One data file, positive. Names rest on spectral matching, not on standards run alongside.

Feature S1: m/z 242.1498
242.1485(334)(precursor) 225.1240(57)(C11H17N2O3+ (NH3 lost))
224.1395(999)(C11H18N3O2+ (H2O lost)) 207.1130(596)(C11H15N2O2+ (H2O + NH3 lost))
179.1180(74)(C10H15N2O+ (CH5NO2 lost)) 165.0652(134)(C8H9N2O2+ (C3H11NO lost))
153.8711(22) 153.8549(20)
137.0713(140)(C7H9N2O+) 129.1021(24)
114.0553(58)(C5H8NO2+) 107.8736(21)
87.0418(21) 86.0607(23)
84.0814(184)(C5H10N+) 70.0659(31)
68.0504(67)(C4H6N+)
Identity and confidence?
Composition C11H20N3O3+; not identified further. (p = 0.97). tR 15.5 min.

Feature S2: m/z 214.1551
214.1563(476)(precursor) 197.1318(452)
115.0869(999)(C5H11N2O+ (C5H9NO lost)) 100.0763(81)(C5H10NO+)
77.9434(26) 70.0659(750)(C4H8N+)
56.0505(33)
What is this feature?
Composition C10H20N3O2+; not identified further. Likely class: Carboxylic acids and derivatives. (p = 0.92). tR 15.4 min.

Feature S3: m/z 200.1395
200.1393(181)(precursor) 183.1129(834)(C9H15N2O2+ (NH3 lost))
138.0919(67)(C8H12NO+ (CH6N2O lost)) 115.0869(999)(C5H11N2O+ (C4H7NO lost))
86.0607(48)(C4H8NO+) 70.0659(689)(C4H8N+)
69.0343(64)(C4H5O+)
Identity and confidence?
Composition C9H18N3O2+; not identified further. Likely class: Carboxylic acids and derivatives. (p = 0.96). tR 15.3 min.
Candidates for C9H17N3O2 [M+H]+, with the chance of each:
25% 1-(4-aminobutanoyl)pyrrolidine-2-carboxamide, NCCCC(=O)N1CCCC1C(N)=O
20% 4-amino-N-(2-oxopiperidin-3-yl)butanamide, NCCCC(=O)NC1CCCNC1=O
4% NCCCC(=O)NC(=O)C1CCCN1 (in silico)
51% other

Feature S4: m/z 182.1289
182.1289(999)(precursor) 165.1029(43)(C9H13N2O+ (NH3 lost))
159.0630(9) 137.1074(128)(C8H13N2+ (CH3NO lost))
137.0709(10)(C7H9N2O+ (C2H7N lost)) 107.8773(8)
85.0766(117)(C4H9N2+ (C5H7NO lost)) 80.1102(7)
80.0088(7) 77.9420(8)
70.0659(96)(C4H8N+) 55.0551(9)(C4H7+)
Best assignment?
Likely formula C9H15N3O ([M+H]+, ion C9H16N3O+). Likely class: Carboxylic acids and derivatives. (p = 0.91). tR 15.9 min.
Candidates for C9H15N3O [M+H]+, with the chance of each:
24% 3-(3,4-dihydro-2H-pyrrol-5-ylamino)piperidin-2-one, O=C1NCCCC1NC1=NCCC1
24% 3-(2-iminopyrrolidin-1-yl)piperidin-2-one, N=C1CCCN1C1CCCNC1=O
4% 4-[(2-oxopiperidin-3-yl)amino]butanenitrile, N#CCCCNC1CCCNC1=O
3% N=C(NC(=O)C1CCCN1)C1CC1 (in silico)
45% other

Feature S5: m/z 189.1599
189.1599(999)(precursor) 130.0864(696)(C6H12NO2+ (C3H9N lost))
84.0815(900)(C5H10N+) 67.0550(52)(C5H7+)
60.0816(356)(C3H10N+ protonated trimethylamine) 56.0503(44)(C3H6N+)
Best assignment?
Level 2: Nepsilon,nepsilon,nepsilon-trimethyllysine | C9H20N2O2 | [M+H]+ | C[N+](C)(C)CCCCC(N)C(=O)[O-]. tR 17.1 min.

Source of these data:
Species: Homo sapiens
Instrument: Thermo Q Exactive HF hybrid Orbitrap
Study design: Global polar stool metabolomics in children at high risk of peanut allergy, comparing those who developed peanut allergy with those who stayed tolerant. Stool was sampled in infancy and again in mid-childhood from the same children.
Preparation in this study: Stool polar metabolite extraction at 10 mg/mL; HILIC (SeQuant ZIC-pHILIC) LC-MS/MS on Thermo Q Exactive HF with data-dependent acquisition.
Clinical group: peanut allergic
Material: feces
Time: infancy
Sample: chromatography: HILIC; SeQuant ZIC-pHILIC (150 x 2.1 mm,5um)
Dataset: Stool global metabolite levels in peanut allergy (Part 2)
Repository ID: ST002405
